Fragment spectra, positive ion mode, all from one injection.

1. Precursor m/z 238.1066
strong (>30%): 130.065 [C9H8N+] 132.081 [C9H10N+] 192.101 [C11H14NO2+ (CH2O2 lost)]
medium (5-30%): 77.039 [C6H5+] 79.054 [C6H7+] 91.054 [C7H7+] 103.053 [C8H7+] 105.070 [C8H9+] 115.053 117.056 [C5H9O3+] 120.079 128.050 [C9H6N+] 146.060 [C9H8NO+ (C3H8O3 lost)] 156.044 [C10H6NO+ (C2H10O3 lost)] 174.057 174.092 [C11H12NO+ (CH2O2 + H2O lost)] 178.089 238.109 [C12H16NO4+ precursor]
Annotation: The ion is C12H16NO4+. Likely class: Carboxylic acids and derivatives. Confidence 1.00. It comes off at 135 s.

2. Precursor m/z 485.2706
strong (>30%): 86.098 116.071 [C5H10NO2+] 226.118 [C10H16N3O3+] 227.103 [C10H15N2O4+] 242.148 [C6H20N5O5+] 370.208 [C16H28N5O5+]
medium (5-30%): 70.067 83.061 [C4H7N2+] 84.045 [C4H6NO+] 131.118 [C6H15N2O+] 167.081 [C8H11N2O2+] 208.099 [C11H14NO3+] 211.116 225.120 [C6H17N4O5+] 240.099 [C10H14N3O4+] 241.077 244.129 [C10H18N3O4+] 353.183 [C16H25N4O5+]
Annotation: Likely formula C21H36N6O7 ([M+H]+, ion C21H37N6O7+). Likely class: Polypeptides. Confidence 0.98. It comes off at 135 s.

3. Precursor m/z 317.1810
strong (>30%): 75.057 [C2H7N2O+] 84.046 86.099 129.066 [C5H9N2O2+] 141.065 [C6H9N2O2+] 152.033 [C5H4N4O2+•] 169.062 [C7H9N2O3+] 186.088 [C7H12N3O3+] 197.128 [C10H17N2O2+] 243.133 [C11H19N2O4+ (C2H6N2O lost)]
medium (5-30%): 96.045 [C5H6NO+] 106.030 [C6H4NO+] 132.102 [C6H14NO2+] 166.080 212.091 [C8H12N4O3+•] 237.126 254.153 283.133
Annotation: Likely formula C13H24N4O5 ([M+H]+, ion C13H25N4O5+). Likely class: Carboxylic acids and derivatives. Confidence 0.97. It comes off at 141 s.

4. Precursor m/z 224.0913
strong (>30%): 91.056 103.056 105.071 [C8H9+] 117.058 [C8H7N+•] 130.066 [C9H8N+ (C2H6O4 lost)] 132.081 [C9H10N+ (C2H4O4 lost)] 178.087 [C10H12NO2+ (CH2O2 lost)]
medium (5-30%): 65.041 77.041 79.056 104.061 107.050 [C7H7O+] 115.055 [C9H7+] 118.067 119.074 [C8H9N+•] 131.073
weak (<5%): 90.048 120.083
Annotation: The ion is C11H14NO4+. Likely class: Carboxylic acids and derivatives. Confidence 1.00. It comes off at 123 s.

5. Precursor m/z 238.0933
strong (>30%): 175.061 [C8H7N4O+ (CH5NO2 lost)] 192.088 [C8H10N5O+ (CH2O2 lost)]
medium (5-30%): 110.035 [C4H4N3O+] 119.035 [C5H3N4+] 135.029 148.051 [C7H6N3O+ (C2H6N2O2 lost)] 220.131
weak (<5%): 146.099 174.057
Annotation: Likely formula C9H11N5O3 ([M+H]+, ion C9H12N5O3+). Likely class: Imidazopyrimidines. Confidence 0.98. It comes off at 122 s.
Chance of each structure for C9H11N5O3 [M+H]+: 45% 2-[(6-oxo-1,7-dihydropurin-2-yl)amino]butanoic acid, CCC(Nc1nc2nc[nH]c2c(=O)[nH]1)C(=O)O; 10% Sepiapterin, CC(O)C(=O)C1=Nc2c([nH]c(N)nc2=O)NC1; 6% CC1(O)Nc2nc3nc[nH]c3c(=O)n2C1(C)O; 39% not listed

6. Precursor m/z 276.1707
strong (>30%): 84.081 [C5H10N+] 91.055 [C7H7+] 120.081 [C8H10N+] 175.086 [C10H11N2O+] 231.149 [C14H19N2O+ (CH3NO lost)] 259.144 [C15H19N2O2+ (NH3 lost)] 276.169 [C15H22N3O2+ precursor]
medium (5-30%): 85.040 [C3H5N2O+] 103.055 [C8H7+] 112.076 [C6H10NO+] 113.033 130.065 [C9H8N+] 147.091 [C9H11N2+] 157.075 168.088 186.127 [C13H16N+ (C2H6N2O2 lost)] 203.079 214.121
Annotation: Likely formula C15H21N3O2 ([M+H]+, ion C15H22N3O2+). Likely class: Carboxylic acids and derivatives. Confidence 0.96. It comes off at 128 s.
Chance of each structure for C15H21N3O2 [M+H]+: 17% 3-(4-aminobutyl)-6-benzylpiperazine-2,5-dione, NCCCCC1NC(=O)C(Cc2ccccc2)NC1=O; 5% CC(C)(N)CC1NC(=O)C(Cc2ccccc2)NC1=O (in silico); 78% not listed

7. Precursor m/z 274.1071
strong (>30%): 86.098 157.134 242.081 [C14H12NO3+ (CH4O lost)] 243.089 [C14H13NO3+•] 274.108 [C15H16NO4+ precursor]
medium (5-30%): 69.072 152.063 154.066 [C11H8N+] 166.065 [C12H8N+] 167.072 168.082 [C12H10N+] 180.081 [C13H10N+ (C2H6O4 lost)] 182.059 183.068 196.078 [C13H10NO+ (C2H6O3 lost)] 198.092 [C13H12NO+ (C2H4O3 lost)] 214.089 225.080 [C14H11NO2+•]
Annotation: The ion is C15H16NO4+. Confidence 0.96. It comes off at 119 s.

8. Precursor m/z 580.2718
strong (>30%): 181.098 [C9H13N2O2+] 209.092 [C10H13N2O3+] 257.124 337.150 354.176 465.208 [C20H29N6O7+] 580.269 [C25H38N7O9+ precursor]
medium (5-30%): 129.066 [C5H9N2O2+] 146.093 [C5H12N3O2+] 191.082 [C10H11N2O2+] 226.119 [C10H16N3O3+] 227.103 [C10H15N2O4+] 239.115 240.098 [C10H14N3O4+] 338.136 [C15H20N3O6+] 355.162 [C15H23N4O6+] 372.184 437.211 [C16H31N5O9+•]
Annotation: Likely formula C25H37N7O9 ([M+H]+, ion C25H38N7O9+). Confidence 0.98. It comes off at 131 s.
Chance of each structure for C25H37N7O9 [M+H]+: 17% NC(=O)CCC(NC(=O)C1CCCN1C(=O)C1CCC(=O)N1)C(=O)NC(CCC(N)=O)C(=O)N1CCCC1C(=O)O (in silico); 83% not listed

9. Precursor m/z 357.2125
strong (>30%): 86.098 [C5H12N+] 131.118 [C6H15N2O+] 226.117 242.150 [C11H20N3O3+]
medium (5-30%): 69.071 70.067 84.046 [C4H6NO+] 116.071 [C5H10NO2+] 166.085 [C7H10N4O+•] 208.097 [C11H14NO3+] 214.155 [C10H20N3O2+] 225.122 227.102 [C10H15N2O4+]
weak (<5%): 83.062 101.072 [C4H9N2O+] 152.108 [C9H14NO+]
Annotation: Likely formula C16H28N4O5 ([M+H]+, ion C16H29N4O5+). Confidence 0.94. It comes off at 138 s.
Chance of each structure for C16H28N4O5 [M+H]+: 29% Ile-Gln-Pro, CCC(C)C(N)C(=O)NC(CCC(N)=O)C(=O)N1CCCC1C(=O)O; 6% Leu-Gln-Pro, CC(C)CC(N)C(=O)NC(CCC(N)=O)C(=O)N1CCCC1C(=O)O; 65% not listed

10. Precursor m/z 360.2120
strong (>30%): 72.083 86.098 [C5H12N+] 185.165 [C10H21N2O+] 213.159 [C11H21N2O2+] 261.144 [C11H21N2O5+ (C5H9NO lost)]
medium (5-30%): 55.057 84.044 [C4H6NO+] 84.082 [C5H10N+] 130.048 148.059
weak (<5%): 217.116
Annotation: Likely formula C16H29N3O6 ([M+H]+, ion C16H30N3O6+). Likely class: Polypeptides. Confidence 0.94. It comes off at 141 s.
Chance of each structure for C16H29N3O6 [M+H]+: 48% Ile-Val-Glu, CCC(C)C(N)C(=O)NC(C(=O)NC(CCC(=O)O)C(=O)O)C(C)C; 6% Leu-Val-Glu, CC(C)CC(N)C(=O)NC(C(=O)NC(CCC(=O)O)C(=O)O)C(C)C; 4% Val-Ile-Glu, CCC(C)C(NC(=O)C(N)C(C)C)C(=O)NC(CCC(=O)O)C(=O)O; 42% not listed

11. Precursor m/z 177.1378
strong (>30%): 135.092 [C8H11N2+ (C3H6 lost)] 149.108 [C9H13N2+ (C2H4 lost)] 177.139 [C11H17N2+ precursor]
medium (5-30%): 107.060 [C6H7N2+ (C5H10 lost)] 136.099 [C8H12N2+•]
weak (<5%): 55.058 80.050 [C5H6N+ (C6H11N lost)] 94.052 95.062 108.069 118.067 120.071 121.078 133.077 [C8H9N2+ (C3H8 lost)] 147.091 161.109 [C10H13N2+ (CH4 lost)] 162.113
Annotation: Likely formula C11H16N2 ([M+H]+, ion C11H17N2+). Confidence 0.99. It comes off at 147 s.
Chance of each structure for C11H16N2 [M+H]+: 11% 1,2,3,4,6,7,8,9-octahydropyrido[1,2-a]benzimidazole, C1CCc2c(nc3n2CCCC3)C1; 89% not listed

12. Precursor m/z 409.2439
strong (>30%): 70.067 169.134 [C9H17N2O+] 197.128 [C10H17N2O2+] 213.123 [C10H17N2O3+] 310.177 [C15H24N3O4+ (C5H9NO lost)] 409.241
medium (5-30%): 72.082 98.061 116.070 [C5H10NO2+] 126.055 [C6H8NO2+] 195.112 [C10H15N2O2+]
weak (<5%): 294.174
Annotation: Likely formula C20H32N4O5 ([M+H]+, ion C20H33N4O5+). Likely class: Polypeptides. Confidence 0.99. It comes off at 125 s.
Chance of each structure for C20H32N4O5 [M+H]+: 22% CC(C)C(N)C(=O)N1CCCC1C(=O)N1CCCC1C(=O)N1CCCC1C(=O)O (in silico); 78% not listed

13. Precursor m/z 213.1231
strong (>30%): 121.077 [C7H9N2+ (C3H8O3 lost)] 122.084 [C7H10N2+•] 123.092 [C7H11N2+ (C3H6O3 lost)] 135.092 [C8H11N2+ (C2H6O3 lost)] 147.092 [C9H11N2+ (CH6O3 lost)] 149.107 [C9H13N2+ (CH2O2 + H2O lost)] 177.102 [C10H13N2O+ (2 H2O lost)] 213.122 [C10H17N2O3+ precursor]
medium (5-30%): 66.035 80.051 107.062 [C6H7N2+] 109.076 [C6H9N2+] 132.070 134.085 [C8H10N2+•] 151.087 [C8H11N2O+ (C2H6O2 lost)] 159.092 [C10H11N2+ (3 H2O lost)] 165.101 195.112
Annotation: Likely formula C10H16N2O3 ([M+H]+, ion C10H17N2O3+). Likely class: Diazines. Confidence 0.97. It comes off at 129 s.
Chance of each structure for C10H16N2O3 [M+H]+: 13% 4-(5,6-dimethylpyrazin-2-yl)butane-1,2,3-triol, Cc1ncc(CC(O)C(O)CO)nc1C; 6% Cc1cnc(C)c(CC(O)C(O)CO)n1 (in silico); 3% Cc1cnc(CC(O)C(O)CO)c(C)n1 (in silico); 78% not listed

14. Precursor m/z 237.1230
strong (>30%): 103.054 [C8H7+] 120.081 [C8H10N+]
medium (5-30%): 77.040 91.054 [C7H7+] 147.086 152.070 [C8H10NO2+ (C4H7NO lost)]
weak (<5%): 191.108 219.119
Annotation: Likely formula C12H16N2O3 ([M+H]+, ion C12H17N2O3+). Likely class: Carboxylic acids and derivatives. Confidence 0.92. It comes off at 132 s.

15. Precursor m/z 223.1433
strong (>30%): 149.108 [C9H13N2+ (C3H6O2 lost)] 150.115 [C9H14N2+•] 223.144 [C12H19N2O2+ precursor]
medium (5-30%): 109.076 [C6H9N2+] 135.092 [C8H11N2+ (C4H8O2 lost)] 151.122 177.138 [C11H17N2+ (CH2O2 lost)] 191.001 207.031
weak (<5%): 110.084 122.084 133.076 [C8H9N2+ (C4H10O2 lost)] 134.083 147.090 164.988
Annotation: The ion is C12H19N2O2+. Confidence 1.00. It comes off at 138 s.

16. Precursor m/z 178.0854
strong (>30%): 77.040 [C6H5+] 91.055 [C7H7+ (C3H5NO2 lost)] 103.054 [C8H7+ (C2H5NO2 lost)] 105.071 [C8H9+ (C2H3NO2 lost)] 117.058 [C8H7N+•] 130.065 [C9H8N+ (CH4O2 lost)] 132.081 [C9H10N+ (CH2O2 lost)]
medium (5-30%): 51.026 65.042 78.045 79.055 [C6H7+ (C4H5NO2 lost)] 90.048 115.055 [C9H7+ (CH5NO2 lost)] 118.064 119.074 [C8H9N+•] 120.084 131.072 178.082
Annotation: The ion is C10H12NO2+. May be an in-source fragment. Confidence 1.00. It comes off at 122 s.

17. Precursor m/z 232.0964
strong (>30%): 115.055 [C9H7+] 118.066 [C8H8N+] 141.070 [C11H9+ (C2H5NO3 lost)] 146.060 [C9H8NO+ (C4H6O2 lost)] 169.065 [C12H9O+ (CH5NO2 lost)] 197.059 [C13H9O2+ (H2O + NH3 lost)]
medium (5-30%): 81.035 91.055 [C7H7+] 117.058 [C8H7N+•] 128.062 139.055 [C11H7+ (C2H7NO3 lost)] 147.044 [C9H7O2+ (C4H7NO lost)] 151.055 [C12H7+ (CH7NO3 lost)] 161.060 [C10H9O2+ (C3H5NO lost)] 164.071 [C9H10NO2+ (C4H4O lost)] 187.075 [C12H11O2+ (CH3NO lost)] 188.068 215.071 [C13H11O3+ (NH3 lost)]
Annotation: The ion is C13H14NO3+. Likely class: Tetrahydroisoquinolines. Confidence 1.00. It comes off at 121 s.

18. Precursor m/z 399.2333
strong (>30%): 399.235 [C17H31N6O5+ precursor]
medium (5-30%): 70.067 86.097 [C5H12N+] 129.067 [C5H9N2O2+] 158.091 175.120 [C6H15N4O2+] 197.128 [C10H17N2O2+] 216.104
weak (<5%): 84.046 112.087 [C5H10N3+] 116.070 [C5H10NO2+] 130.095 164.073 184.078 271.182 311.206 [C10H27N6O5+ (C7H4 lost)] 339.189 [C15H25N5O4+•] 382.203
Annotation: Likely formula C17H30N6O5 ([M+H]+, ion C17H31N6O5+). Likely class: Polypeptides. Confidence 0.95. It comes off at 139 s.
Chance of each structure for C17H30N6O5 [M+H]+: 45% CC(C)CC(NC(=O)C1CCC(=O)N1)C(=O)NC(CCCN=C(N)N)C(=O)O; 12% Pyroglutamylisoleucylarginine, CCC(C)C(NC(=O)C1CCC(=O)N1)C(=O)NC(CCCN=C(N)N)C(=O)O; 43% not listed

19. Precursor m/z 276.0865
strong (>30%): 81.035 [C5H5O+] 183.066 [C9H11O4+ (C5H3NO lost)] 184.074 212.072 [C13H10NO2+ (CH2O2 + H2O lost)] 240.065 [C14H10NO3+ (2 H2O lost)]
medium (5-30%): 86.096 117.061 127.039 [C6H7O3+] 133.053 [C8H7NO+•] 154.065 [C11H8N+] 167.068 170.062 [C11H8NO+] 176.073 194.085 196.074 [C10H12O4+•] 199.061 [C9H11O5+ (C5H3N lost)] 258.078 [C14H12NO4+ (H2O lost)] 276.089 [C14H14NO5+ precursor]
Annotation: C14H14NO5+ fits the precursor and fragments; [M+H]+ of C14H13NO5. Structure not assigned. It comes off at 136 s.

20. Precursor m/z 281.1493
strong (>30%): 91.055 [C7H7+] 120.082 [C8H10N+] 136.075 [C8H10NO+]
medium (5-30%): 77.041 103.055 [C8H7+] 119.049 [C8H7O+] 121.068 195.115 281.152 [C14H21N2O4+ precursor]
weak (<5%): 65.042 131.005
Annotation: Likely formula C14H20N2O4 ([M+H]+, ion C14H21N2O4+). Likely class: Carboxylic acids and derivatives. Confidence 0.91. It comes off at 127 s.

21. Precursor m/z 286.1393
strong (>30%): 70.068 72.083 84.045 [C4H6NO+] 183.113 [C9H15N2O2+]
medium (5-30%): 55.059 116.070 [C5H10NO2+] 129.069 138.093 [C8H12NO+] 143.120 154.086 [C8H12NO2+] 155.117 [C8H15N2O+] 173.089 211.107 [C10H15N2O3+ (C2H5NO2 lost)] 215.116 224.109 240.096 268.164
weak (<5%): 56.053
Annotation: The ion is C12H20N3O5+. Confidence 1.00. It comes off at 134 s.
Chance of each structure: 7% Glu-Val-Gly, CC(C)C(NC(=O)C(N)CCC(=O)O)C(=O)NCC(=O)O as [M+H-H2O]+; 4% CC(C)C(NC(=O)C1CCC(=O)N1)C(=O)NCC(=O)O as [M+H]+ (in silico); 89% not listed

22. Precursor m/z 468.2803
strong (>30%): 173.090 270.143 [C7H20N5O6+]
medium (5-30%): 70.067
Annotation: Likely formula C22H37N5O6 ([M+H]+, ion C22H38N5O6+). Likely class: Polypeptides. Confidence 0.98. It comes off at 144 s.
Chance of each structure for C22H37N5O6 [M+H]+: 20% CC(C)C(N)C(=O)NC(C(=O)N1CCCC1C(=O)N1CCCC1C(=O)NCC(=O)O)C(C)C (in silico); 80% not listed

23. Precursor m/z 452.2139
strong (>30%): 213.123 [C10H17N2O3+]
medium (5-30%): 70.067 84.046 116.071 [C5H10NO2+] 129.066 [C5H9N2O2+] 212.103 [C9H14N3O3+] 240.095 [C5H14N5O6+] 292.129 [C14H18N3O4+]
weak (<5%): 195.077 [C9H11N2O3+] 337.153 [C15H21N4O5+]
Annotation: Likely formula C20H29N5O7 ([M+H]+, ion C20H30N5O7+). Likely class: Polypeptides. Confidence 0.99. It comes off at 145 s.
Chance of each structure for C20H29N5O7 [M+H]+: 21% NC(=O)CCC(NC(=O)C1CCC(=O)N1)C(=O)N1CCCC1C(=O)N1CCCC1C(=O)O (in silico); 79% not listed

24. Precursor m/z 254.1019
strong (>30%): 94.030 [C5H4NO+] 122.024 [C6H4NO2+]
medium (5-30%): 69.071 [C5H9+] 87.045 [C4H7O2+] 112.043 124.079 140.034 [C6H6NO3+] 190.088 [C11H12NO2+ (CH2O2 + H2O lost)] 208.127 254.105 [C12H16NO5+ precursor]
weak (<5%): 76.022
Annotation: Likely formula C12H15NO5 ([M+H]+, ion C12H16NO5+). Confidence 0.84. It comes off at 148 s.

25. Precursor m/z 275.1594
strong (>30%): 84.082 [C5H10N+] 130.086 [C6H12NO2+]
medium (5-30%): 55.058 56.053 72.083 172.089
weak (<5%): 145.076 [C9H9N2+]
Annotation: Likely formula C12H22N2O5 ([M+H]+, ion C12H23N2O5+). Likely class: Carboxylic acids and derivatives. Confidence 0.98. It comes off at 123 s.

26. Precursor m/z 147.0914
strong (>30%): 131.061 [C8H7N2+ (CH4 lost)] 132.068 [C8H8N2+•] 147.092 [C9H11N2+ precursor]
medium (5-30%): 51.027 65.041 77.041 78.036 79.044 104.051 [C7H6N+ (C2H5N lost)] 105.058 145.076
weak (<5%): 79.055 [C6H7+ (C3H4N2 lost)] 80.051 106.066 [C7H8N+ (C2H3N lost)] 130.066 [C9H8N+ (NH3 lost)]
Annotation: The ion is C9H11N2+. Confidence 1.00. It comes off at 125 s.

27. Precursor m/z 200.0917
strong (>30%): 84.046 126.091 [C7H12NO+ (C2H2O3 lost)] 154.086 [C8H12NO2+ (CH2O2 lost)]
medium (5-30%): 53.042 56.053 68.051 70.067 71.051 108.081 [C7H10N+ (C2H4O4 lost)] 130.049 [C5H8NO3+ (C4H6O lost)] 136.075 [C8H10NO+ (CH2O2 + H2O lost)] 200.090 [C9H14NO4+ precursor]
weak (<5%): 98.097 [C6H12N+] 182.081 [C9H12NO3+ (H2O lost)]
Annotation: The ion is C9H14NO4+. Likely class: Carboxylic acids and derivatives. Confidence 0.99. It comes off at 131 s.

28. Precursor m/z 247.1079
strong (>30%): 130.065 [C9H8N+] 158.060 [C10H8NO+ (C3H7NO2 lost)] 201.102 [C12H13N2O+ (CH2O2 lost)]
medium (5-30%): 77.040 103.055 [C8H7+] 104.050 [C7H6N+] 128.049 [C9H6N+] 132.044 [C8H6NO+] 132.082 [C9H10N+] 146.060 [C9H8NO+] 160.075 [C10H10NO+ (C3H5NO2 lost)] 247.105
weak (<5%): 115.052
Annotation: Likely formula C13H14N2O3 ([M+H]+, ion C13H15N2O3+). Likely class: Carboxylic acids and derivatives. Confidence 0.94. It comes off at 132 s.
Chance of each structure for C13H14N2O3 [M+H]+: 10% CC1NC(C(=O)O)CC12C(=O)Nc1ccccc12 (in silico); 3% CC1NC(C)C2(OC1=O)C(=O)Nc1ccccc12 (in silico); 87% not listed

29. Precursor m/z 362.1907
strong (>30%): 144.102 [C7H14NO2+]
medium (5-30%): 56.054 69.073 72.082 74.062 86.097 [C5H12N+] 98.096 [C6H12N+] 102.055 [C4H8NO2+] 191.105 [C10H13N3O+•] 200.126 215.141 [C13H17N3+•] 219.131 227.135 245.148 256.136 344.157 344.181 [C15H26N3O6+ (H2O lost)] 344.205
Annotation: Likely formula C15H27N3O7 ([M+H]+, ion C15H28N3O7+). Confidence 0.92. It comes off at 137 s.

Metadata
Source given for the study: vinegar
Instrument: Agilent 5977B,  TripleTOF5600
Material: commercial vinegar
Data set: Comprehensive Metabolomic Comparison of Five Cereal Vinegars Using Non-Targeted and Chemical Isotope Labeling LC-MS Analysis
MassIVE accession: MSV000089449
